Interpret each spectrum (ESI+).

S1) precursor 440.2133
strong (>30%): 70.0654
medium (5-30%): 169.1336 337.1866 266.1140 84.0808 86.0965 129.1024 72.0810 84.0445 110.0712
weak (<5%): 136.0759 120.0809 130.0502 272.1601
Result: C19H30N5O7+; most likely C19H29N5O7 as [M+H]+. No structure assigned. Class: Polypeptides. RT = 1.8 min.
Chance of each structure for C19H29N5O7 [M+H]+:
- CC(C)C(NC(=O)C1CCCN1C(=O)CNC(=O)C1CCC(=O)N1)C(=O)NCC(=O)O (in silico) (0.22)
- not listed (0.78)
Fragment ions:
- m/z 337.1866 C16H25N4O4+
- m/z 266.1140 C12H16N3O4+
- m/z 169.1336 C9H17N2O+
- m/z 136.0759 C8H10NO+
- m/z 129.1024 C6H13N2O+
- m/z 110.0712 C5H8N3+
- m/z 86.0965 C5H12N+
- m/z 84.0808 C5H10N+
- m/z 84.0445 C4H6NO+
- m/z 72.0810 C4H10N+
- m/z 70.0654 C4H8N+

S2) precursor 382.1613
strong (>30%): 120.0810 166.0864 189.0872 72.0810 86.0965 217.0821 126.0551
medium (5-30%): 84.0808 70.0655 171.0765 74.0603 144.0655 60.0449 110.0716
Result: C17H24N3O7+; most likely C17H23N3O7 as [M+H]+. No structure assigned. RT = 1.5 min.
Chance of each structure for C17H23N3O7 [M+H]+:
- Ser-Glu-Phe, NC(CO)C(=O)NC(CCC(=O)O)C(=O)NC(Cc1ccccc1)C(=O)O (0.48)
- not listed (0.52)
Fragment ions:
- m/z 217.0821 C8H13N2O5+
- m/z 189.0872 C7H13N2O4+
- m/z 171.0765 C7H11N2O3+
- m/z 166.0864 C9H12NO2+
- m/z 144.0655 C6H10NO3+
- m/z 126.0551 C6H8NO2+
- m/z 120.0810 C8H10N+
- m/z 110.0716 C5H8N3+
- m/z 86.0965 C5H12N+
- m/z 84.0808 C5H10N+
- m/z 74.0603 C3H8NO+
- m/z 72.0810 C4H10N+
- m/z 70.0655 C4H8N+
- m/z 60.0449 C2H6NO+

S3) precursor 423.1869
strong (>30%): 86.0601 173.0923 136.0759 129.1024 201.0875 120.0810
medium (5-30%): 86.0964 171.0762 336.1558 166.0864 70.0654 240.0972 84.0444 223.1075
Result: C19H27N4O7+; most likely C19H26N4O7 as [M+H]+. No structure assigned. Class: Carboxylic acids and derivatives. RT = 1.6 min.
Chance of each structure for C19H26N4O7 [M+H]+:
- NC(CO)C(=O)N1CC(O)CC1C(=O)NCC(=O)NC(Cc1ccccc1)C(=O)O (in silico) (0.15)
- not listed (0.85)
Fragment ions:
- m/z 336.1558 C16H22N3O5+ (loss of C3H5NO2)
- m/z 240.0972 C10H14N3O4+
- m/z 223.1075 C11H15N2O3+
- m/z 201.0875 C8H13N2O4+
- m/z 173.0923 C7H13N2O3+
- m/z 171.0762 C7H11N2O3+
- m/z 166.0864 C9H12NO2+
- m/z 136.0759 C8H10NO+
- m/z 129.1024 C6H13N2O+
- m/z 120.0810 C8H10N+
- m/z 86.0964 C5H12N+
- m/z 86.0601 C4H8NO+
- m/z 84.0444 C4H6NO+
- m/z 70.0654 C4H8N+

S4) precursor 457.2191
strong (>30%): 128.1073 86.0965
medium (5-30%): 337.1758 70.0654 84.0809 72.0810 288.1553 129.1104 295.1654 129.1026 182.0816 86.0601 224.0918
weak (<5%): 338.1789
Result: The ion is C22H29N6O5+. Another ion of the same compound would help confirm this. RT = 2.4 min.
Fragment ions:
- m/z 337.1758 C17H25N2O5+
- m/z 295.1654 C15H23N2O4+
- m/z 288.1553 C12H22N3O5+
- m/z 224.0918 C11H14NO4+
- m/z 182.0816 C9H12NO3+
- m/z 129.1026 C6H13N2O+
- m/z 128.1073 C7H14NO+
- m/z 86.0965 C5H12N+
- m/z 86.0601 C4H8NO+
- m/z 84.0809 C5H10N+
- m/z 72.0810 C4H10N+
- m/z 70.0654 C4H8N+

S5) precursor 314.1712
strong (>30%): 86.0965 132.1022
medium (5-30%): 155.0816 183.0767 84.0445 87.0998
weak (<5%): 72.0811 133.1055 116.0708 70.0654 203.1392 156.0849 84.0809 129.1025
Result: C14H24N3O5+; most likely C14H23N3O5 as [M+H]+. No structure assigned. RT = 2.3 min.
Chance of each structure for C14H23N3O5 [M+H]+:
- CCC(C)C(NC(=O)C(C)NC(=O)C1CCC(=O)N1)C(=O)O (in silico) (0.08)
- CC(C)CC(NC(=O)C(C)NC(=O)C1CCC(=O)N1)C(=O)O (in silico) (0.03)
- not listed (0.89)
Fragment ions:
- m/z 183.0767 C8H11N2O3+
- m/z 155.0816 C7H11N2O2+
- m/z 132.1022 C6H14NO2+
- m/z 86.0965 C5H12N+
- m/z 84.0445 C4H6NO+
- m/z 72.0811 C4H10N+

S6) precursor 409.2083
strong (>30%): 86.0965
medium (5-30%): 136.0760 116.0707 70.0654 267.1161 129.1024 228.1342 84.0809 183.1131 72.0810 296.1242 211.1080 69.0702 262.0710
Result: The ion is C19H29N4O6+. Another ion of the same compound would help confirm this. RT = 2.1 min.
Fragment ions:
- m/z 296.1242 C13H18N3O5+
- m/z 262.0710 C13H12NO5+
- m/z 228.1342 C10H18N3O3+
- m/z 211.1080 C10H15N2O3+
- m/z 183.1131 C9H15N2O2+
- m/z 136.0760 C8H10NO+
- m/z 129.1024 C6H13N2O+
- m/z 116.0707 C5H10NO2+
- m/z 86.0965 C5H12N+
- m/z 84.0809 C5H10N+
- m/z 72.0810 C4H10N+
- m/z 70.0654 C4H8N+
- m/z 69.0702 C5H9+

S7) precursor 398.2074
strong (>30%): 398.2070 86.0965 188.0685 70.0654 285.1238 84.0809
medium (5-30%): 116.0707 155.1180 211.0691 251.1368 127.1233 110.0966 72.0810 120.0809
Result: The ion is C22H28N3O4+. Another ion of the same compound would help confirm this. RT = 2.8 min.
Fragment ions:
- m/z 398.2070 C22H28N3O4+ precursor
- m/z 285.1238 C16H17N2O3+
- m/z 155.1180 C8H15N2O+
- m/z 127.1233 C7H15N2+
- m/z 120.0809 C8H10N+
- m/z 116.0707 C5H10NO2+
- m/z 110.0966 C7H12N+
- m/z 86.0965 C5H12N+
- m/z 84.0809 C5H10N+
- m/z 72.0810 C4H10N+
- m/z 70.0654 C4H8N+

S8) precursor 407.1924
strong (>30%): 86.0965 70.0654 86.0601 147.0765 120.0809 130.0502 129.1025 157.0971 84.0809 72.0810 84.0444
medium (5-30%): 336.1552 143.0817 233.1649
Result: C19H27N4O6+; most likely C19H26N4O6 as [M+H]+. No structure assigned. RT = 1.9 min.
Chance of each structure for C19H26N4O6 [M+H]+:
- CC(N)C(=O)N1CC(O)CC1C(=O)NCC(=O)NC(Cc1ccccc1)C(=O)O (in silico) (0.16)
- not listed (0.84)
Fragment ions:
- m/z 336.1552 C16H22N3O5+ (loss of C3H5NO)
- m/z 233.1649 C14H21N2O+
- m/z 157.0971 C7H13N2O2+
- m/z 147.0765 C5H11N2O3+
- m/z 143.0817 C6H11N2O2+
- m/z 130.0502 C5H8NO3+
- m/z 129.1025 C6H13N2O+
- m/z 120.0809 C8H10N+
- m/z 86.0965 C5H12N+
- m/z 86.0601 C4H8NO+
- m/z 84.0809 C5H10N+
- m/z 84.0444 C4H6NO+
- m/z 72.0810 C4H10N+
- m/z 70.0654 C4H8N+

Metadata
Sample origin: Parabacteroides merdae
MS platform: Q Exactive
Preparation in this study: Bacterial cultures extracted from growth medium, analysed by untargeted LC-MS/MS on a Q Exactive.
Run details: time: 72 h; strain: G000433955 | Parabacteroides merdae CL03T12C32; material: bacterial culture; treatment: bile acids added
Study: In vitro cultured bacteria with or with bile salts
